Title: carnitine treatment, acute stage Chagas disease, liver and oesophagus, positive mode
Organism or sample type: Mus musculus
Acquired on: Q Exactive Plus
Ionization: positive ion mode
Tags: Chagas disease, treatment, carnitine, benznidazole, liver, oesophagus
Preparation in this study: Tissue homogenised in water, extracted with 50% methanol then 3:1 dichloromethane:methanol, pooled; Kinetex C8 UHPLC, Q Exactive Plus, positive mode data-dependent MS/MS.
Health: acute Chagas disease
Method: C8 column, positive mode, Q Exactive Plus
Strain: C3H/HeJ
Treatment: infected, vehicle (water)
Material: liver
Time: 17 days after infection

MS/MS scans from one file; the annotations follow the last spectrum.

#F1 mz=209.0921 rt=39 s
strong (>30%): 94.065 [C6H8N+ (*c1ccccc1N)] 118.065 [C8H8N+ (loss of C2H5NO3)] 120.044 [C7H6NO+ (*C(=O)c1ccccc1N)] 136.076 [C8H10NO+ (*CC(=O)c1ccccc1N)] 146.060 [C9H8NO+ (loss of CH5NO2)] 174.055 [C10H8NO2+ (loss of H2O + NH3)] 192.065 [C10H10NO3+ (loss of NH3)]
medium (5-30%): 74.024 [C2H4NO2+ (loss of C8H9NO)] 95.069 99.008 [C4H3O3+ (loss of C6H10N2)] 104.050 [C7H6N+ (loss of C3H7NO3)] 120.081 132.044 [C8H6NO+ (loss of C2H7NO2)] 147.063 150.055 [C8H8NO2+ (loss of C2H5NO)] 163.086 [C9H11N2O+ (loss of CH2O2)] 164.070 [C9H10NO2+ (loss of CH3NO)] 193.069 209.092 [C10H13N2O3+ precursor]
weak (<5%): 70.066 91.054 137.079
#F2 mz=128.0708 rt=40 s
strong (>30%): 82.066 [C5H8N+ (loss of CH2O2)] 84.045 [C4H6NO+ (loss of C2H4O)] 128.071 [C6H10NO2+ precursor]
medium (5-30%): 53.039 [C4H5+ (loss of C2H5NO2)] 55.019 [C3H3O+ (loss of C3H7NO)] 55.055 [C4H7+ (loss of C2H3NO2)] 56.050 [C3H6N+ (loss of C3H4O2)] 57.034 [C3H5O+ (loss of C3H5NO)] 71.050 [C4H7O+ (loss of C2H3NO)] 81.034 [C5H5O+ (loss of CH5NO)] 84.081 [C5H10N+ (loss of CO2)] 99.044 [C5H7O2+ (loss of CH3N)] 100.076 [C5H10NO+ (loss of CO)] 109.029 110.024 110.060 [C6H8NO+ (loss of H2O)]
weak (<5%): 80.050 83.050 [C5H7O+ (loss of CH3NO)] 83.061 86.061 109.040 126.055
#F3 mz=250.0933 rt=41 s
strong (>30%): 136.062 [C5H6N5+ (loss of C5H6O3)]
medium (5-30%): 137.046 [C5H5N4O+ (loss of C5H7NO2)] 222.044 250.093 [C10H12N5O3+ precursor]
weak (<5%): 56.965 57.034 67.018 70.066 72.081 84.081 85.029 118.086 137.066 162.078 178.054 240.054 248.150
#F4 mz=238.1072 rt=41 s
strong (>30%): 192.102 [C11H14NO2+ (loss of CH2O2)] 238.107 [C12H16NO4+ precursor]
medium (5-30%): 70.066 [C4H8N+ (loss of C8H8O4)] 89.060 [C4H9O2+ (loss of C8H7NO2)] 91.055 [C7H7+ (loss of C5H9NO4)] 94.065 [C6H8N+ (loss of C6H8O4)] 103.054 [C8H7+ (loss of C4H9NO4)] 105.070 [C8H9+ (loss of C4H7NO4)] 118.065 [C8H8N+ (loss of C4H8O4)] 119.073 [C8H9N+•] 120.081 [C8H10N+ (loss of C4H6O4)] 120.102 132.081 [C9H10N+ (loss of C3H6O4)] 136.076 [C8H10NO+ (loss of C4H6O3)] 144.081 [C10H10N+ (loss of C2H6O4)] 146.060 [C9H8NO+ (loss of C3H8O3)] 156.081 [C11H10N+ (loss of CH6O4)] 162.091 [C10H12NO+ (loss of C2H4O3)] 174.091 [C11H12NO+ (loss of CH2O2 + H2O)] 192.066 [C10H10NO3+ (loss of C2H6O)] 193.106 220.097 [C12H14NO3+ (loss of H2O)]
#F5 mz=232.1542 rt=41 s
strong (>30%): 85.029 [C4H5O2+ (loss of C7H17NO2)] 232.154 [C11H22NO4+ precursor]
medium (5-30%): 60.081 [C3H10N+ (loss of C8H12O4)] 70.066 [C4H8N+ (loss of C7H14O4)] 72.081 [C4H10N+ (loss of C7H12O4)] 84.081 [C5H10N+ (loss of C6H12O4)] 86.032 86.097 [C5H12N+ (loss of C6H10O4)] 134.081 [C5H12NO3+ (loss of C6H10O)] 173.081 [C8H13O4+ (loss of C3H9N)]
weak (<5%): 55.055 56.050 71.050 74.061 81.034 91.055 99.044 105.070 116.071 120.081 132.081 214.108
#F6 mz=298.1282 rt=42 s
strong (>30%): 120.081 [C8H10N+ (loss of C6H10O6)] 132.081 [C9H10N+ (loss of C5H10O6)] 234.112 [C13H16NO3+ (loss of CH2O2 + H2O)] 262.107 [C14H16NO4+ (loss of 2 H2O)] 280.117 [C14H18NO5+ (loss of H2O)]
medium (5-30%): 57.071 [C4H9+] 69.070 [C5H9+] 83.086 [C6H11+] 85.029 [C4H5O2+] 87.032 91.055 [C7H7+] 103.054 [C8H7+ (loss of C6H13NO6)] 105.070 [C8H9+ (loss of C6H11NO6)] 130.065 [C9H8N+ (loss of C5H12O6)] 131.058 144.081 [C10H10N+ (loss of C4H10O6)] 156.081 [C11H10N+ (loss of C3H10O6)] 198.091 [C13H12NO+ (loss of CH8O5)] 216.101 [C13H14NO2+ (loss of CH6O4)] 235.116 252.122 281.121
#F7 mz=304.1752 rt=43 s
strong (>30%): 85.029 [C4H5O2+] 125.060 [C7H9O2+ (loss of C7H17NO4)] 304.175 [C14H26NO6+ precursor]
medium (5-30%): 60.081 [C3H10N+] 69.070 [C5H9+] 73.065 [C4H9O+] 97.065 [C6H9O+] 115.075 [C6H11O2+ (loss of C8H15NO4)] 127.039 [C6H7O3+ (loss of C8H19NO3)] 143.070 [C7H11O3+ (loss of C7H15NO3)] 144.102 [C7H14NO2+ (loss of C7H12O4)] 227.091 [C11H15O5+ (loss of C3H11NO)] 245.101 [C11H17O6+ (loss of C3H9N)]
weak (<5%): 57.034 70.066 84.081 86.032 86.097 126.063 161.081 [C7H13O4+ (loss of C7H13NO2)] 228.094 246.106
#F8 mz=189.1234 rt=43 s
strong (>30%): 86.097 [C5H12N+ (loss of C3H5NO3)] 132.102 [C6H14NO2+ (loss of C2H3NO)] 143.118 [C7H15N2O+ (loss of CH2O2)]
medium (5-30%): 70.066 [C4H8N+ (loss of C4H9NO3)] 72.081 [C4H10N+ (loss of C4H7NO3)] 75.056 [C2H7N2O+ (loss of C6H10O2)] 84.081 [C5H10N+ (loss of C3H7NO3)] 105.963 142.122 189.123 [C8H17N2O3+ precursor]
weak (<5%): 55.055 56.965 69.070 [C5H9+ (loss of C3H8N2O3)] 79.055 84.045 [C4H6NO+ (loss of C4H11NO2)] 86.060 87.100 91.055 103.054 107.049 [C7H7O+ (loss of CH10N2O2)] 121.966 130.050 [C5H8NO3+ (loss of C3H9N)]
#F9 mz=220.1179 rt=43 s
strong (>30%): 90.055 [C3H8NO2+ (loss of C6H10O3)] 202.107 [C9H16NO4+ (loss of H2O)] 220.118 [C9H18NO5+ precursor]
medium (5-30%): 57.071 [C4H9+ (loss of C5H9NO5)] 67.055 [C5H7+ (loss of C4H11NO5)] 70.029 [C3H4NO+ (loss of C6H14O4)] 72.045 [C3H6NO+ (loss of C6H12O4)] 85.065 [C5H9O+ (loss of C4H9NO4)] 86.097 [C5H12N+ (loss of C4H6O5)] 95.049 [C6H7O+ (loss of C3H11NO4)] 98.024 [C4H4NO2+ (loss of C5H14O3)] 103.076 [C5H11O2+ (*C(O)C(C)(C)CO)] 116.034 [C4H6NO3+ (*C(=O)NCCC(=O)O)] 124.076 [C7H10NO+ (loss of C2H8O4)] 142.086 [C7H12NO2+ (loss of C2H6O3)] 158.060 172.952 175.086 184.097 [C9H14NO3+ (loss of 2 H2O)]
weak (<5%): 69.070 [C5H9+ (loss of C4H9NO5)] 72.081 154.942
#F10 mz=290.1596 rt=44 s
strong (>30%): 85.029 [C4H5O2+] 111.044 [C6H7O2+ (loss of C7H17NO4)] 290.159 [C13H24NO6+ precursor]
medium (5-30%): 55.055 [C4H7+] 60.081 [C3H10N+] 70.066 [C4H8N+] 72.081 [C4H10N+] 83.050 [C5H7O+] 84.081 [C5H10N+] 86.097 [C5H12N+] 101.060 [C5H9O2+ (loss of C8H15NO4)] 120.081 [C8H10N+ (loss of C5H14O6)] 129.055 [C6H9O3+ (loss of C7H15NO3)] 213.076 [C10H13O5+ (loss of C3H11NO)] 231.086 [C10H15O6+ (loss of C3H9N)] 268.890
weak (<5%): 84.045 86.032 127.039 [C6H7O3+ (loss of C7H17NO3)] 144.102 [C7H14NO2+ (loss of C6H10O4)] 147.065 [C6H11O4+ (loss of C7H13NO2)] 166.086
#F11 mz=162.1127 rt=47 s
strong (>30%): 103.039 [C4H7O3+ (loss of C3H9N)] 162.112 [C7H16NO3+ precursor]
medium (5-30%): 60.081 [C3H10N+ (loss of C4H6O3)] 84.045 [C4H6NO+ (loss of C3H10O2)] 84.960 85.029 [C4H5O2+ (loss of C3H11NO)] 102.092 [C5H12NO+ (loss of C2H4O2)] 116.071 [C5H10NO2+ (loss of C2H6O)] 139.982
weak (<5%): 56.050 [C3H6N+ (loss of C4H10O3)] 57.034 [C3H5O+ (loss of C4H11NO2)] 69.034 [C4H5O+ (loss of C3H11NO2)] 73.029 [C3H5O2+ (loss of C4H11NO)] 80.946 91.055 [C7H7+ (loss of H9NO3)] 97.029 99.044 [C5H7O2+ (loss of C2H9NO)] 100.076 [C5H10NO+ (loss of C2H6O2)] 105.070 117.055 [C5H9O3+ (loss of C2H7N)] 118.065 144.065
#F12 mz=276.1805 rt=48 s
strong (>30%): 85.029 [C4H5O2+ (loss of C9H21NO3)] 276.180 [C13H26NO5+ precursor]
medium (5-30%): 60.081 [C3H10N+] 67.055 [C5H7+] 69.070 [C5H9+] 70.066 [C4H8N+] 72.081 [C4H10N+] 79.055 [C6H7+ (loss of C7H19NO5)] 81.070 [C6H9+ (loss of C7H17NO5)] 84.045 [C4H6NO+ (loss of C9H20O4)] 84.081 [C5H10N+ (loss of C8H16O5)] 86.097 [C5H12N+ (loss of C8H14O5)] 93.070 [C7H9+ (loss of C6H17NO5)] 103.039 [C4H7O3+ (loss of C9H19NO2)] 113.000 115.076 [C6H11O2+ (loss of C7H15NO3)] 120.081 [C8H10N+ (loss of C5H16O5)] 144.102 [C7H14NO2+ (loss of C6H12O3)] 154.941 172.952 252.918 270.929
#F13 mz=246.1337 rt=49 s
strong (>30%): 70.066 [C4H8N+ (loss of C7H12O5)] 72.081 [C4H10N+ (loss of C7H10O5)] 84.081 [C5H10N+ (loss of C6H10O5)] 85.029 [C4H5O2+ (loss of C7H15NO3)] 86.097 [C5H12N+ (loss of C6H8O5)] 113.035 228.123 [C11H18NO4+ (loss of H2O)] 246.133 [C11H20NO5+ precursor]
medium (5-30%): 55.055 [C4H7+ (loss of C7H13NO5)] 67.055 [C5H7+ (loss of C6H13NO5)] 69.070 [C5H9+ (loss of C6H11NO5)] 79.055 [C6H7+ (loss of C5H13NO5)] 81.070 [C6H9+ (loss of C5H11NO5)] 84.045 [C4H6NO+ (loss of C7H14O4)] 91.054 [C7H7+ (loss of C4H13NO5)] 93.070 [C7H9+ (loss of C4H11NO5)] 95.086 [C7H11+ (loss of C4H9NO5)] 132.102 [C6H14NO2+ (loss of C5H6O3)] 142.032 150.055 [C8H8NO2+ (loss of C3H12O3)] 156.102 [C8H14NO2+ (loss of C3H6O3)] 201.123
#F14 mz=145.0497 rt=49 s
strong (>30%): 71.050 [C4H7O+ (loss of C2H2O3)] 99.044 [C5H7O2+ (loss of CH2O2)]
medium (5-30%): 53.039 [C4H5+ (loss of C2H4O4)] 57.034 [C3H5O+ (loss of C3H4O3)] 81.034 [C5H5O+ (loss of CH2O2 + H2O)] 84.045 84.081 85.029 [C4H5O2+ (loss of C2H4O2)] 98.060 127.039 [C6H7O3+ (loss of H2O)] 145.049 [C6H9O4+ precursor]
weak (<5%): 55.019 [C3H3O+ (loss of C3H6O3)] 70.066 72.081 83.050 100.047 100.076 118.066 121.966 128.071 130.050 143.034
#F15 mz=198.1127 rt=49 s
strong (>30%): 69.070 [C5H9+ (loss of C5H7NO3)] 70.066 [C4H8N+ (loss of C6H8O3)] 81.070 [C6H9+ (loss of C4H7NO3)] 154.086 [C8H12NO2+ (loss of C2H4O)] 174.985 176.981 198.112 [C10H16NO3+ precursor]
medium (5-30%): 55.055 [C4H7+ (loss of C6H9NO3)] 67.055 [C5H7+ (loss of C5H9NO3)] 71.050 [C4H7O+ (loss of C6H9NO2)] 72.081 [C4H10N+ (loss of C6H6O3)] 84.045 [C4H6NO+ (loss of C6H10O2)] 84.081 [C5H10N+ (loss of C5H6O3)] 85.029 [C4H5O2+ (loss of C6H11NO)] 86.097 [C5H12N+ (loss of C5H4O3)] 93.070 [C7H9+ (loss of C3H7NO3)] 95.086 [C7H11+ (loss of C3H5NO3)] 136.075 [C8H10NO+ (loss of C2H6O2)] 152.071 [C8H10NO2+ (loss of C2H6O)] 154.159 172.952 182.117
#F16 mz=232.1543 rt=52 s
strong (>30%): 85.029 [C4H5O2+ (loss of C7H17NO2)] 232.154 [C11H22NO4+ precursor]
medium (5-30%): 60.081 [C3H10N+ (loss of C8H12O4)] 70.066 [C4H8N+ (loss of C7H14O4)] 86.032 86.097 [C5H12N+ (loss of C6H10O4)] 173.081 [C8H13O4+ (loss of C3H9N)]
weak (<5%): 57.034 58.066 69.070 71.050 72.081 [C4H10N+ (loss of C7H12O4)] 74.061 81.070 84.081 86.060 91.055 99.044 105.070 129.102 144.102 214.107
#F17 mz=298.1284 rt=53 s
strong (>30%): 55.055 [C4H7+] 57.071 [C4H9+] 67.055 [C5H7+] 69.070 [C5H9+] 70.066 [C4H8N+] 81.070 [C6H9+] 83.086 [C6H11+] 91.055 [C7H7+] 95.086 [C7H11+] 97.102 [C7H13+] 120.081 [C8H10N+ (loss of C6H10O6)] 132.081 [C9H10N+ (loss of C5H10O6)] 192.102 [C11H14NO2+ (loss of C3H6O4)] 234.112 [C13H16NO3+ (loss of CH2O2 + H2O)] 247.242 262.107 [C14H16NO4+ (loss of 2 H2O)] 265.252 280.117 [C14H18NO5+ (loss of H2O)]
medium (5-30%): 84.081 [C5H10N+] 93.070 [C7H9+] 121.101 [C9H13+ (loss of C5H7NO6)] 276.075
#F18 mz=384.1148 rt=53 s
strong (>30%): 162.077 252.072
medium (5-30%): 136.062 [C5H6N5+ protonated adenine] 148.062 185.098 188.056 192.051 206.067 234.062 253.075 384.114 [C14H18N5O8+ precursor]
weak (<5%): 55.018 57.034 [C3H5O+] 70.066 73.029 [C3H5O2+] 126.025 135.066 163.081 186.102 193.054 235.065 338.189
#F19 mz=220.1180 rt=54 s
strong (>30%): 90.055 [C3H8NO2+ (loss of C6H10O3)] 202.107 [C9H16NO4+ (loss of H2O)] 220.118 [C9H18NO5+ precursor]
medium (5-30%): 57.071 [C4H9+ (loss of C5H9NO5)] 67.055 [C5H7+ (loss of C4H11NO5)] 70.029 [C3H4NO+ (loss of C6H14O4)] 72.045 [C3H6NO+ (loss of C6H12O4)] 85.065 [C5H9O+ (loss of C4H9NO4)] 95.049 [C6H7O+ (loss of C3H11NO4)] 98.024 [C4H4NO2+ (loss of C5H14O3)] 103.076 [C5H11O2+ (*C(O)C(C)(C)CO)] 116.034 [C4H6NO3+ (*C(=O)NCCC(=O)O)] 124.076 [C7H10NO+ (loss of C2H8O4)] 142.086 [C7H12NO2+ (loss of C2H6O3)] 172.953 184.097 [C9H14NO3+ (loss of 2 H2O)]
weak (<5%): 59.050 [C3H7O+ (loss of C6H11NO4)] 69.070 [C5H9+ (loss of C4H9NO5)] 72.081 73.029 [C3H5O2+ (loss of C6H13NO3)] 154.942 203.110
#F20 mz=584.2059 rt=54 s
strong (>30%): 70.066 [C4H8N+] 97.029 [C5H5O2+] 118.032 [C4H8NOS+] 147.059 [C5H11N2OS+] 149.075 [C5H13N2OS+] 177.032 231.043 325.099 454.141
medium (5-30%): 71.061 [C3H7N2+] 84.045 [C4H6NO+] 84.081 [C5H10N+] 85.040 [C3H5N2O+] 102.037 [C4H8NS+] 112.051 [C4H6N3O+] 129.102 [C6H13N2O+] 130.050 [C5H8NO3+] 131.045 [C4H7N2O3+] 136.061 185.038 [C7H9N2O2S+] 326.100 455.147
#F21 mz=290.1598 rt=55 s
strong (>30%): 70.066 [C4H8N+] 85.029 [C4H5O2+] 290.159 [C13H24NO6+ precursor]
medium (5-30%): 55.055 [C4H7+] 56.965 60.081 [C3H10N+] 72.081 [C4H10N+] 84.045 [C4H6NO+] 84.081 [C5H10N+] 86.097 [C5H12N+] 101.024 [C4H5O3+ (loss of C9H19NO3)] 101.060 [C5H9O2+ (loss of C8H15NO4)] 111.044 [C6H7O2+ (loss of C7H17NO4)] 127.039 [C6H7O3+ (loss of C7H17NO3)] 129.055 [C6H9O3+ (loss of C7H15NO3)] 159.028 174.022 192.033 231.086 [C10H15O6+ (loss of C3H9N)] 261.054 268.891 279.064
#F22 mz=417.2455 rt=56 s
strong (>30%): 70.066 [C4H8N+] 86.097 [C5H12N+] 417.245 [C17H33N6O6+ precursor]
medium (5-30%): 60.045 [C2H6NO+] 60.056 69.070 [C5H9+] 72.081 [C4H10N+] 84.081 [C5H10N+] 87.100 112.087 [C5H10N3+] 116.071 [C5H10NO2+] 156.113 [C7H14N3O+] 158.092 [C6H12N3O2+] 175.119 [C6H15N4O2+]
weak (<5%): 102.055 112.051 [C4H6N3O+] 115.087 [C5H11N2O+] 129.102 130.097 173.128 225.123 271.176 [C12H23N4O3+ (loss of C5H10N2O3)]
#F23 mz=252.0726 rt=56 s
strong (>30%): 136.062 [C5H6N5+ (loss of C4H4O4)] 162.077 [C7H8N5+ (loss of C2H2O4)] 192.051 [C7H6N5O2+ (loss of C2H4O2)] 252.072 [C9H10N5O4+ precursor]
medium (5-30%): 70.066 84.081 120.081 121.051 [C5H5N4+ (loss of C4H5NO4)] 137.046 [C5H5N4O+ (loss of C4H5NO3)] 148.062 188.056 [C8H6N5O+ (loss of CH2O2 + H2O)] 206.067 [C8H8N5O2+ (loss of CH2O2)] 234.062 [C9H8N5O3+ (loss of H2O)]
weak (<5%): 67.055 81.070 [C6H9+ (loss of C3HN5O4)] 86.097 95.086 135.067 [C6H7N4+ (loss of C3H3NO4)] 148.112 160.061 163.081 172.952
#F24 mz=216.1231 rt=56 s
strong (>30%): 70.066 [C4H8N+ (loss of C6H10O4)] 84.081 [C5H10N+ (loss of C5H8O4)] 86.097 [C5H12N+ (loss of C5H6O4)] 198.112 [C10H16NO3+ (loss of H2O)] 216.123 [C10H18NO4+ precursor]
medium (5-30%): 56.965 67.055 [C5H7+ (loss of C5H11NO4)] 69.070 [C5H9+ (loss of C5H9NO4)] 71.050 [C4H7O+ (loss of C6H11NO3)] 72.081 [C4H10N+ (loss of C6H8O4)] 81.034 [C5H5O+ (loss of C5H13NO3)] 84.045 [C4H6NO+ (loss of C6H12O3)] 84.960 85.029 [C4H5O2+ (loss of C6H13NO2)] 86.060 [C4H8NO+ (loss of C6H10O3)] 95.086 [C7H11+ (loss of C3H7NO4)] 114.055 [C5H8NO2+ (loss of C5H10O2)] 116.071 [C5H10NO2+ (loss of C5H8O2)] 126.091 [C7H12NO+ (loss of C3H6O3)] 170.117 [C9H16NO2+ (loss of CH2O2)] 194.943 200.128
#F25 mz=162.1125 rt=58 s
strong (>30%): 103.039 [C4H7O3+ (loss of C3H9N)] 162.112 [C7H16NO3+ precursor]
medium (5-30%): 56.965 57.034 [C3H5O+ (loss of C4H11NO2)] 60.081 [C3H10N+ (loss of C4H6O3)] 61.029 [C2H5O2+ (loss of C5H11NO)] 69.034 [C4H5O+ (loss of C3H11NO2)] 80.945 84.045 [C4H6NO+ (loss of C3H10O2)] 84.960 85.029 [C4H5O2+ (loss of C3H11NO)] 91.054 [C7H7+ (loss of H9NO3)] 97.029 98.060 [C5H8NO+ (loss of C2H8O2)] 99.044 [C5H7O2+ (loss of C2H9NO)] 102.092 [C5H12NO+ (loss of C2H4O2)] 116.071 [C5H10NO2+ (loss of C2H6O)] 116.965 117.055 [C5H9O3+ (loss of C2H7N)] 118.065 139.982 144.065

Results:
F1 (209.0921): Putatively Kynurenine (C10H12N2O3, [M+H]+): O=C(CC(N)C(=O)O)c1ccccc1N
F2 (128.0708): Composition C6H10NO2+; not identified further.
F3 (250.0933): Ion C10H12N5O3+, likely [M+H]+ of C10H11N5O3; structure open.
Structure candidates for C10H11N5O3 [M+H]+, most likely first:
- Nc1ncnc2c1ncn2C1OC(CO)C2OC21 11%
- Nc1ncnc2c1ncn2C1C=C(O)C(CO)O1 (in silico) 7%
- Nc1ncnc2c1ncn2C1OC(CO)=CC1O 6%
- 2-(6-aminopurin-9-yl)-5-methylideneoxolane-3,4-diol, C=C1OC(n2cnc3c(N)ncnc32)C(O)C1O 3%
- other 73%
F4 (238.1072): Ion C12H16NO4+, likely [M+H]+ of C12H15NO4; structure open. Estimated probability 0.88.
Structure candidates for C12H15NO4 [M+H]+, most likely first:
- O=CC(CO)NC(Cc1ccccc1)C(=O)O (in silico) 12%
- other 88%
F5 (232.1542): Level 3: CAR 4:0 | C11H21NO4 | [M+H]+.
F6 (298.1282): Ion C14H20NO6+, likely [M+H]+ of C14H19NO6; structure open. Likely class: Carboxylic acids and derivatives.
Structure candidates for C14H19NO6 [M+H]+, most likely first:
- O=C(O)C(Cc1ccccc1)NCC1(O)OCC(O)C1O 24%
- O=C(O)C(Cc1ccccc1)NCC(=O)C(O)C(O)CO 19%
- other 57%
F7 (304.1752): CAR 7:1;O2, C14H25NO6, [M+H]+; acylcarnitine by its class-specific fragments. Only the carbons, unsaturation and extra oxygens of the chain are known.
F8 (189.1234): Composition C8H17N2O3+; not identified further. Estimated probability 1.00.
F9 (220.1179): Putatively pantothenic acid (C9H17NO5, [M+H]+): CC(C)(CO)C(O)C(=O)NCCC(=O)O
F10 (290.1596): acylcarnitine; CAR 6:1;O2; C13H23NO6; [M+H]+.
F11 (162.1127): Composition C7H16NO3+; not identified further. Likely class: Organonitrogen compounds.
F12 (276.1805): CAR 6:0;O, C13H25NO5, [M+H]+; acylcarnitine by its class-specific fragments. The places of the oxygens and of any double bond are not determined.
F13 (246.1337): Ion formula probably C11H20NO5+. This ion alone may not settle the call. Estimated probability 0.74.
F14 (145.0497): Composition C6H9O4+; not identified further.
F15 (198.1127): Composition C10H16NO3+; not identified further.
F16 (232.1543): Level 3: CAR 4:0 | C11H21NO4 | [M+H]+.
F17 (298.1284): Ion C14H20NO6+, likely [M+H]+ of C14H19NO6; structure open.
F18 (384.1148): C14H17N5O8, seen as [M+H]+. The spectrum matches S-N6-succinyladenosine, O=C(O)CC(Nc1ncnc2c1ncn2C1OC(CO)C(O)C1O)C(=O)O (MSI level 2).
F19 (220.1180): pantothenic acid, C9H17NO5, [M+H]+, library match (level 2). SMILES CC(C)(CO)C(O)C(=O)NCCC(=O)O
F20 (584.2059): Ion C21H38N5O10S2+, likely [M+H]+ of C21H37N5O10S2; structure open.
Structure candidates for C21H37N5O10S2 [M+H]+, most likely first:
- CC(C)(CO)C(O)C(=O)NCCC(=O)NCCSSCC(NC(=O)CCC(N)C(=O)O)C(=O)NCC(=O)O (in silico) 23%
- other 77%
F21 (290.1598): [M+H]+ of CAR 6:1;O2, C13H23NO6 (rule-based lipid annotation).
F22 (417.2455): Ion C17H33N6O6+, likely [M+H]+ of C17H32N6O6; structure open. Estimated probability 1.00.
F23 (252.0726): Composition C9H10N5O4+; not identified further.
F24 (216.1231): Ion formula probably C10H18NO4+. Estimated probability 0.54.
F25 (162.1125): Composition C7H16NO3+; not identified further. Estimated probability 1.00.
